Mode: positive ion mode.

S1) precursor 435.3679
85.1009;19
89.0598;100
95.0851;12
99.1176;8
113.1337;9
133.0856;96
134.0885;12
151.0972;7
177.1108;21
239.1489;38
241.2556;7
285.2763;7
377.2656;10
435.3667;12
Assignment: Ion formula C24H51O6+; adduct and structure open. Class: Organooxygen compounds. Retention 363 s.
Fragment ions: 435.3667 C24H51O6+ (precursor); 239.1489 C10H23O6+; 151.0972 C6H15O4+; 99.1176 C7H15+; 95.0851 C7H11+; 85.1009 C6H13+

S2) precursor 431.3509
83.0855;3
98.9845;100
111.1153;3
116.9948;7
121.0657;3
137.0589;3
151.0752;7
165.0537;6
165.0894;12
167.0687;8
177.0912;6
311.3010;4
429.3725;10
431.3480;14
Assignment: Unknown. Retention 512 s.

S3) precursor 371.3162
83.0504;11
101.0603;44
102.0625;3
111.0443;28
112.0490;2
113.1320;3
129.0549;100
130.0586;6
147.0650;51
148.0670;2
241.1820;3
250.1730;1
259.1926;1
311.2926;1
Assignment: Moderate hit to Di(2-ethylhexyl) adipate, CCCCC(CC)COC(=O)CCCCC(=O)OCC(CC)CCCC; C22H42O4 as [M+H]+. The formula is firmer than the structure. Class: Lipids and lipid-like molecules > Fatty Acyls. Retention 446 s.
Fragment ions: 147.0650 C6H11O4+; 129.0549 C6H9O3+; 111.0443 C6H7O2+; 101.0603 C5H9O2+

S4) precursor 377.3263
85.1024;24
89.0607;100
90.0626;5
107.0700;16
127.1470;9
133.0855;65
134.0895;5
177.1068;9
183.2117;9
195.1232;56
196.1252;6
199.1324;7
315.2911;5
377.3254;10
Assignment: Ion C21H45O5+, likely [M+H]+ of C21H44O5; structure open. Class: Organooxygen compounds. Retention 343 s.
Possible structures for C21H44O5 [M+H]+ (probability): 43% 2-[2-[2-(2-tridecoxyethoxy)ethoxy]ethoxy]ethanol, CCCCCCCCCCCCCOCCOCCOCCOCCO; 5% 2-[2-[2-[2-(11-methyldodecoxy)ethoxy]ethoxy]ethoxy]ethanol, CC(C)CCCCCCCCCCOCCOCCOCCOCCO; 52% none of these
Fragment ions: 377.3254 C21H45O5+ (precursor); 315.2911 C19H39O3+ loss of C2H6O2; 199.1324 C11H19O3+; 195.1232 C8H19O5+; 183.2117 C13H27+; 107.0700 C4H11O3+

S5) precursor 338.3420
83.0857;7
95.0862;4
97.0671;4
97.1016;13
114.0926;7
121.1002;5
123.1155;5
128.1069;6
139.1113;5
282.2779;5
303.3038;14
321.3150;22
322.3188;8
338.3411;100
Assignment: Ion C22H44NO+, likely [M+H]+ of C22H43NO; structure open. Class: Fatty Acyls. Retention 455 s.
Fragment ions: 338.3411 C22H44NO+ (precursor); 321.3150 C22H41O+ loss of NH3; 303.3038 C22H39+ loss of H2O + NH3; 282.2779 C18H36NO+ loss of C4H8; 139.1113 C9H15O+; 128.1069 C7H14NO+; 97.1016 C7H13+; 95.0862 C7H11+; 83.0857 C6H11+

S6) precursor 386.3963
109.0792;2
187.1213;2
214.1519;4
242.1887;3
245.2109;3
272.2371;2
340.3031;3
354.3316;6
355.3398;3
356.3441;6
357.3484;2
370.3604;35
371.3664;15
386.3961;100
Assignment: Unassigned. Retention 537 s.

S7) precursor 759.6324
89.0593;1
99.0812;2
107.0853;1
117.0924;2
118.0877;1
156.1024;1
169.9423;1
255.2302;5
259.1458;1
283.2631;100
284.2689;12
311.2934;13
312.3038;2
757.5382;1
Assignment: Unassigned. Retention 476 s.

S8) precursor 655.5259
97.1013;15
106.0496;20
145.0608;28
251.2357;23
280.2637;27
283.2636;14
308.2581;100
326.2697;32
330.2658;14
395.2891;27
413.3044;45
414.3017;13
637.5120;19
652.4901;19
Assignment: Ion C37H71N2O7+, likely [M+H]+ of C37H70N2O7; structure open. Class: Carboxylic acids and derivatives. Retention 509 s.
Possible structures for C37H70N2O7 [M+H]+ (probability): 45% CC(C)CCCCCCCCCCCC(=O)OC(CCCCCCCCCCCC(C)C)CC(=O)NCC(=O)NC(CO)C(=O)O; 7% NAGlySer 15:0/17:0, CCCCCCCCCCCCCCC(=O)OC(CCCCCCCC)CCCCCCCC(=O)NCC(=O)NC(CO)C(=O)O; 48% none of these
Fragment ions: 637.5120 C37H69N2O6+ loss of H2O; 395.2891 C22H39N2O4+; 330.2658 C18H36NO4+; 326.2697 C19H36NO3+; 308.2581 C19H34NO2+; 283.2636 C18H35O2+; 280.2637 C18H34NO+; 251.2357 C17H31O+; 145.0608 C5H9N2O3+; 106.0496 C3H8NO3+; 97.1013 C7H13+

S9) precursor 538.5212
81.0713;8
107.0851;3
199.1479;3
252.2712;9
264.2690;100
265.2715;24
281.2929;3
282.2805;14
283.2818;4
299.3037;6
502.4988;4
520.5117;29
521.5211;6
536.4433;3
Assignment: [M+H]+ of Cer 18:1;O2/16:0, C34H67NO3 (rule-based lipid annotation). Retention 546 s.
Fragment ions: 520.5117 C34H66NO2+ loss of H2O; 502.4988 C34H64NO+ loss of 2 H2O; 282.2805 C18H36NO+; 264.2690 C18H34N+

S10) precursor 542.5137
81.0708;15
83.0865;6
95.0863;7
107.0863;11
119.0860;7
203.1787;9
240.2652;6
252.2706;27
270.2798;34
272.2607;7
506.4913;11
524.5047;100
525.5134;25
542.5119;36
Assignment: Ion C33H68NO4+, likely [M+H]+ of C33H67NO4; structure open. Class: Sphingolipids. Retention 517 s.
Fragment ions: 542.5119 C33H68NO4+ (precursor); 524.5047 C33H66NO3+ loss of H2O; 506.4913 C33H64NO2+ loss of 2 H2O; 270.2798 C17H36NO+; 203.1787 C15H23+; 119.0860 C9H11+; 107.0863 C8H11+; 95.0863 C7H11+; 83.0865 C6H11+; 81.0708 C6H9+

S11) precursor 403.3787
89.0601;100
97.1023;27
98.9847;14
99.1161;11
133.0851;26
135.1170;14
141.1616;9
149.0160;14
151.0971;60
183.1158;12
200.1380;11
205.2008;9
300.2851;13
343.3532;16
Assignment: Ion C24H51O4+, likely [M+H]+ of C24H50O4; structure open. Class: Organooxygen compounds. Retention 462 s.
Possible structures for C24H50O4 [M+H]+ (probability): 38% 2-[2-(2-octadecoxyethoxy)ethoxy]ethanol, CCCCCCCCCCCCCCCCCCOCCOCCOCCO; 62% none of these
Fragment ions: 151.0971 C6H15O4+; 135.1170 C10H15+; 99.1161 C7H15+

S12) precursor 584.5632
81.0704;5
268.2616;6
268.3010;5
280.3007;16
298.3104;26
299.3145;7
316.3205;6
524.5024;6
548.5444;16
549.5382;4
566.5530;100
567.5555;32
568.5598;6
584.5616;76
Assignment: Ion C36H74NO4+, likely [M+H]+ of C36H73NO4; structure open. Class: Sphingolipids. Retention 545 s.
Fragment ions: 584.5616 C36H74NO4+ (precursor); 566.5530 C36H72NO3+ loss of H2O; 524.5024 C33H66NO3+ loss of C3H8O; 316.3205 C19H42NO2+; 298.3104 C19H40NO+; 280.3007 C19H38N+; 268.3010 C18H38N+; 81.0704 C6H9+

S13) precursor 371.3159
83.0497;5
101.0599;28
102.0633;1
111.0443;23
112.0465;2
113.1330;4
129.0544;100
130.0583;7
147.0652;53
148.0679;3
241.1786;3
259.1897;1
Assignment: C22H42O4, [M+H]+: Di(2-ethylhexyl) adipate or an isomer (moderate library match). CCCCC(CC)COC(=O)CCCCC(=O)OCC(CC)CCCC. (Lipids and lipid-like molecules / Fatty Acyls). Retention 449 s.
Fragment ions: 259.1897 C14H27O4+; 147.0652 C6H11O4+; 129.0544 C6H9O3+; 111.0443 C6H7O2+; 101.0599 C5H9O2+

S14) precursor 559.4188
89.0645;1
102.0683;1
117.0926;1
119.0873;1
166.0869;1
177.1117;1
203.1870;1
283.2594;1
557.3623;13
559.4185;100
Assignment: No confident match or formula. Retention 384 s.

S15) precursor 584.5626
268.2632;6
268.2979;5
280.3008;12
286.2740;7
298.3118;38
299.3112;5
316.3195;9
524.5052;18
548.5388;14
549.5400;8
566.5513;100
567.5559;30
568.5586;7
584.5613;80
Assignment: Ion C36H74NO4+, likely [M+H]+ of C36H73NO4; structure open. Class: Sphingolipids. Retention 544 s.
Fragment ions: 584.5613 C36H74NO4+ (precursor); 566.5513 C36H72NO3+ loss of H2O; 548.5388 C36H70NO2+ loss of 2 H2O; 524.5052 C33H66NO3+ loss of C3H8O; 316.3195 C19H42NO2+; 298.3118 C19H40NO+; 286.2740 C17H36NO2+; 280.3008 C19H38N+; 268.2632 C17H34NO+

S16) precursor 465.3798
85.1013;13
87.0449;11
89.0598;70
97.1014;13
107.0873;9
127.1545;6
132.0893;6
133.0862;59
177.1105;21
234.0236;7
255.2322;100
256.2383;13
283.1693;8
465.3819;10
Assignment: Ion C25H53O7+, likely [M+H]+ of C25H52O7; structure open. Class: Organooxygen compounds. Retention 341 s.
Possible structures for C25H52O7 [M+H]+ (probability): 26% CCCCCCCCCCCCCOCCOCCOCCOCCOCCOCCO; 4% CC(C)CCCCCCCCCCOCCOCCOCCOCCOCCOCCO; 70% none of these
Fragment ions: 465.3819 C25H53O7+ (precursor); 255.2322 C16H31O2+; 97.1014 C7H13+; 87.0449 C4H7O2+; 85.1013 C6H13+

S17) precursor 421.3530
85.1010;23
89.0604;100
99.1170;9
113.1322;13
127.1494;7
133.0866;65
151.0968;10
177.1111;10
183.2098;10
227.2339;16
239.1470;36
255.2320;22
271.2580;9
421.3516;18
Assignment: Ion C23H49O6+, likely [M+H]+ of C23H48O6; structure open. Class: Organooxygen compounds. Retention 341 s.
Possible structures for C23H48O6 [M+H]+ (probability): 49% 2-[2-[2-[2-(2-tridecoxyethoxy)ethoxy]ethoxy]ethoxy]ethanol, CCCCCCCCCCCCCOCCOCCOCCOCCOCCO; 51% none of these
Fragment ions: 421.3516 C23H49O6+ (precursor); 183.2098 C13H27+; 151.0968 C6H15O4+; 113.1322 C8H17+; 99.1170 C7H15+; 85.1010 C6H13+

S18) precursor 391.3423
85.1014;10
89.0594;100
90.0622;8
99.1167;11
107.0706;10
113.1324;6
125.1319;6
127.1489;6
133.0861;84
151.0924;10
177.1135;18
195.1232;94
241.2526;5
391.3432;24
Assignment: Ion formula C22H47O5+; adduct and structure open. Class: Organooxygen compounds. Retention 368 s.
Fragment ions: 391.3432 C22H47O5+ (precursor); 241.2526 C16H33O+; 195.1232 C8H19O5+; 127.1489 C9H19+; 125.1319 C9H17+; 113.1324 C8H17+; 107.0706 C4H11O3+; 99.1167 C7H15+; 85.1014 C6H13+

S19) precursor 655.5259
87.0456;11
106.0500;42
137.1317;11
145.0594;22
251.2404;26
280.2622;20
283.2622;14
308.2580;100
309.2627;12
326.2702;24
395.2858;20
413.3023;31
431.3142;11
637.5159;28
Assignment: Ion C37H71N2O7+, likely [M+H]+ of C37H70N2O7; structure open. Class: Carboxylic acids and derivatives. Retention 508 s.
Possible structures for C37H70N2O7 [M+H]+ (probability): 45% CC(C)CCCCCCCCCCCC(=O)OC(CCCCCCCCCCCC(C)C)CC(=O)NCC(=O)NC(CO)C(=O)O; 7% NAGlySer 15:0/17:0, CCCCCCCCCCCCCCC(=O)OC(CCCCCCCC)CCCCCCCC(=O)NCC(=O)NC(CO)C(=O)O; 48% none of these
Fragment ions: 637.5159 C37H69N2O6+ loss of H2O; 431.3142 C22H43N2O6+; 413.3023 C22H41N2O5+; 326.2702 C19H36NO3+; 308.2580 C19H34NO2+; 283.2622 C18H35O2+; 280.2622 C18H34NO+; 137.1317 C10H17+; 106.0500 C3H8NO3+

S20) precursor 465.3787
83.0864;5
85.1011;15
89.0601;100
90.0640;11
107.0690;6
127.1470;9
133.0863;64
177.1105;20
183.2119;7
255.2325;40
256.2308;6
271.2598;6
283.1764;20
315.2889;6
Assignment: Ion C25H53O7+, likely [M+H]+ of C25H52O7; structure open. Class: Organooxygen compounds. Retention 340 s.
Possible structures for C25H52O7 [M+H]+ (probability): 30% CCCCCCCCCCCCCOCCOCCOCCOCCOCCOCCO; 5% CC(C)CCCCCCCCCCOCCOCCOCCOCCOCCOCCO; 65% none of these
Fragment ions: 315.2889 C19H39O3+; 283.1764 C12H27O7+; 255.2325 C16H31O2+; 183.2119 C13H27+; 85.1011 C6H13+; 83.0864 C6H11+

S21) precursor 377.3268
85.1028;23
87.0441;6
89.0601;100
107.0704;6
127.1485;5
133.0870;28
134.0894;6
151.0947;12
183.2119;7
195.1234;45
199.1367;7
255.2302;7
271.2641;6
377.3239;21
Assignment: Ion C21H45O5+, likely [M+H]+ of C21H44O5; structure open. Class: Organooxygen compounds. Retention 344 s.
Possible structures for C21H44O5 [M+H]+ (probability): 43% 2-[2-[2-(2-tridecoxyethoxy)ethoxy]ethoxy]ethanol, CCCCCCCCCCCCCOCCOCCOCCOCCO; 5% 2-[2-[2-[2-(11-methyldodecoxy)ethoxy]ethoxy]ethoxy]ethanol, CC(C)CCCCCCCCCCOCCOCCOCCOCCO; 52% none of these
Fragment ions: 377.3239 C21H45O5+ (precursor); 271.2641 C17H35O2+; 195.1234 C8H19O5+; 183.2119 C13H27+; 127.1485 C9H19+; 107.0704 C4H11O3+; 87.0441 C4H7O2+

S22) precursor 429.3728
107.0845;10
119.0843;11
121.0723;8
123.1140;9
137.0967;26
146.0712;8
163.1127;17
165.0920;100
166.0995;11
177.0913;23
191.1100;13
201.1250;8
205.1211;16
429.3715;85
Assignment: Ion formula C29H49O2+; adduct and structure open. Retention 539 s.
Fragment ions: 429.3715 C29H49O2+ (precursor); 177.0913 C11H13O2+; 166.0995 C10H14O2+•; 165.0920 C10H13O2+; 163.1127 C11H15O+; 137.0967 C9H13O+

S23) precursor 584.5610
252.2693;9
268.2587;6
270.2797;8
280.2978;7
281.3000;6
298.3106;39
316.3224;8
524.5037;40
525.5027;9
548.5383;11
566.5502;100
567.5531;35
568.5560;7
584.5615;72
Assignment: Ion C36H74NO4+, likely [M+H]+ of C36H73NO4; structure open. Class: Sphingolipids. Retention 543 s.
Fragment ions: 584.5615 C36H74NO4+ (precursor); 566.5502 C36H72NO3+ loss of H2O; 548.5383 C36H70NO2+ loss of 2 H2O; 524.5037 C33H66NO3+ loss of C3H8O; 316.3224 C19H42NO2+; 298.3106 C19H40NO+; 270.2797 C17H36NO+; 252.2693 C17H34N+

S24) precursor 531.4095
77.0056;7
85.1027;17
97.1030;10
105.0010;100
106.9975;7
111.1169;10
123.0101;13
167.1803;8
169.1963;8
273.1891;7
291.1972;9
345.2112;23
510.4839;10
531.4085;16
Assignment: C30H58O5S, [M+H]+: CCCCCCCCCCCCOC(=O)CCSCCC(=O)OCCCCCCC(O)CCCCC or an isomer (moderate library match). The spectrum does not place double bonds or branches. Belongs to Organic acids and derivatives / Carboxylic acids and derivatives. Retention 501 s.
Fragment ions: 531.4085 C30H59O5S+ (precursor); 345.2112 C18H33O4S+; 291.1972 C18H27O3+; 273.1891 C15H29O2S+; 167.1803 C12H23+; 111.1169 C8H15+; 105.0010 C3H5O2S+; 77.0056 C2H5OS+

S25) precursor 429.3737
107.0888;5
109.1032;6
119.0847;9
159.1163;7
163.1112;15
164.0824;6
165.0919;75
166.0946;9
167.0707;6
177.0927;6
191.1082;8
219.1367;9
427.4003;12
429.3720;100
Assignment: Ion formula C29H49O2+; adduct and structure open. Retention 540 s.
Fragment ions: 429.3720 C29H49O2+ (precursor); 165.0919 C10H13O2+; 163.1112 C11H15O+; 159.1163 C12H15+; 119.0847 C9H11+

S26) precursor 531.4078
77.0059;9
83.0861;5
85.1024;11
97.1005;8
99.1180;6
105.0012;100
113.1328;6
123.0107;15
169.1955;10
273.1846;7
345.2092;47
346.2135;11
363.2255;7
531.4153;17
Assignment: [M+H]+ of C30H58O5S; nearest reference CCCCCCCCCCCCOC(=O)CCSCCC(=O)OCCCCCCC(O)CCCCC, or a close isomer. The spectrum does not place double bonds or branches. Belongs to Carboxylic acids and derivatives. Retention 503 s.
Fragment ions: 345.2092 C18H33O4S+; 273.1846 C18H25O2+; 169.1955 C12H25+; 123.0107 C3H7O3S+; 113.1328 C8H17+; 105.0012 C3H5O2S+; 97.1005 C7H13+; 83.0861 C6H11+; 77.0059 C2H5OS+

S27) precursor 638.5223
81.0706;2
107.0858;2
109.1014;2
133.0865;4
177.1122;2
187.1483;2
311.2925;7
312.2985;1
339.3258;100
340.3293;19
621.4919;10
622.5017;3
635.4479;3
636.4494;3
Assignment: Ion C34H72NO9+, likely [M+NH4]+ of C34H68O9; structure open. Retention 461 s.
Possible structures for C34H68O9 [M+NH4]+ (probability): 18% CCCCCCCCCCCCCCCCCCCC(=O)OCCOCCOCCOCCOCCOCCOCCO (in silico); 7% CCCCCCCCC=CCCCCCCCCOCCOCCOCCOCCOCCOCCOCCOCCO; 75% none of these
Fragment ions: 621.4919 C34H69O9+ loss of NH3; 339.3258 C22H43O2+

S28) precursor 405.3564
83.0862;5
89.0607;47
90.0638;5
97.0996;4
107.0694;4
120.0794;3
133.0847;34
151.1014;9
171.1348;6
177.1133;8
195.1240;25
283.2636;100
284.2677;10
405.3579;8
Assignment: No annotation. Retention 392 s.

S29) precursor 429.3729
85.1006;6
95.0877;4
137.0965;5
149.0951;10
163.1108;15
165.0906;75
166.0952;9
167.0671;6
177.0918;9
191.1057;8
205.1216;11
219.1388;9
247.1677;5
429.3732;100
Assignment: Ion formula C29H49O2+; adduct and structure open. Class: Prenol lipids. Retention 504 s.
Possible structures (probability): 12% Cc1c(C)c2c(c(C)c1O)C=CC(C)(CCCC(C)CCCC(C)CCCC(C)C)O2 as [M+H]+; 9% Tocopherylquinone, CC1=C(C)C(=O)C(CCC(C)(O)CCCC(C)CCCC(C)CCCC(C)C)=C(C)C1=O as [M+H-H2O]+; 4% Cc1c(C)c2c(c(C)c1O)CCC(C)(CCCC(C)CCCC(C)CCCC(C)(C)O)O2 as [M+H-H2O]+; 3% 13-hydroxy-alpha-tocopherol, Cc1c(C)c2c(c(C)c1O)CCC(C)(CCCC(C)CCCC(C)CCCC(C)CO)O2 as [M+H-H2O]+; 72% none of these
Fragment ions: 429.3732 C29H49O2+ (precursor); 219.1388 C14H19O2+; 205.1216 C13H17O2+; 177.0918 C11H13O2+; 165.0906 C10H13O2+; 137.0965 C9H13O+; 85.1006 C6H13+

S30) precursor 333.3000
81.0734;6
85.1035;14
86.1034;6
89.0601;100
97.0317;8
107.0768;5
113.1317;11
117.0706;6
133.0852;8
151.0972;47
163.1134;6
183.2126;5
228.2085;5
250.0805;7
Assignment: Ion C19H41O4+, likely [M+H]+ of C19H40O4; structure open. Class: Organooxygen compounds. Retention 347 s.
Possible structures for C19H40O4 [M+H]+ (probability): 51% 2-[2-(2-tridecoxyethoxy)ethoxy]ethanol, CCCCCCCCCCCCCOCCOCCOCCO; 49% none of these
Fragment ions: 151.0972 C6H15O4+; 113.1317 C8H17+

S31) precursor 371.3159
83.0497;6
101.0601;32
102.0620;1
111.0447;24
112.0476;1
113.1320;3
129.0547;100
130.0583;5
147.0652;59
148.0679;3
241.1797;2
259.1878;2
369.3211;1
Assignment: Putatively Di(2-ethylhexyl) adipate (C22H42O4, [M+H]+): O=C(CCCCC(=O)OCC(CC)CCCC)OCC(CC)CCCC. (Lipids and lipid-like molecules / Fatty Acyls). Retention 447 s.
Fragment ions: 241.1797 C14H25O3+ (piece *C(=O)CCCCC(=O)OCC(CC)CCCC); 147.0652 C6H11O4+; 129.0547 C6H9O3+; 111.0447 C6H7O2+; 101.0601 C5H9O2+

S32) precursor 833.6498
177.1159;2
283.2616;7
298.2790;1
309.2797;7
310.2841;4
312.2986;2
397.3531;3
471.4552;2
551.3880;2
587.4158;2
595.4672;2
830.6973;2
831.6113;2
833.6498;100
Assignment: Not annotated. Retention 489 s.

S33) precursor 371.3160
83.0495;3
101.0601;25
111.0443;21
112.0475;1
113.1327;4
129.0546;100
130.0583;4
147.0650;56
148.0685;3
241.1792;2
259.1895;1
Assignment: Neutral formula C22H42O4 ([M+H]+); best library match Di(2-ethylhexyl) adipate, SMILES C(C)C(CCCC)COC(=O)CCCCC(=O)OCC(CC)CCCC. Class: Fatty Acyls. Retention 448 s.
Fragment ions: 259.1895 C14H27O4+ (piece *OC(=O)CCCCC(=O)OCC(CC)CCCC); 241.1792 C14H25O3+ (piece *C(=O)CCCCC(=O)OCC(CC)CCCC); 147.0650 C6H11O4+; 129.0546 C6H9O3+; 111.0443 C6H7O2+; 101.0601 C5H9O2+

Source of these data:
Sample origin: Homo sapiens
Instrument: maXis
Extract: 90% ethanol-water
Material: feces (swab extract)
Project: AMG Veg 500 09222016
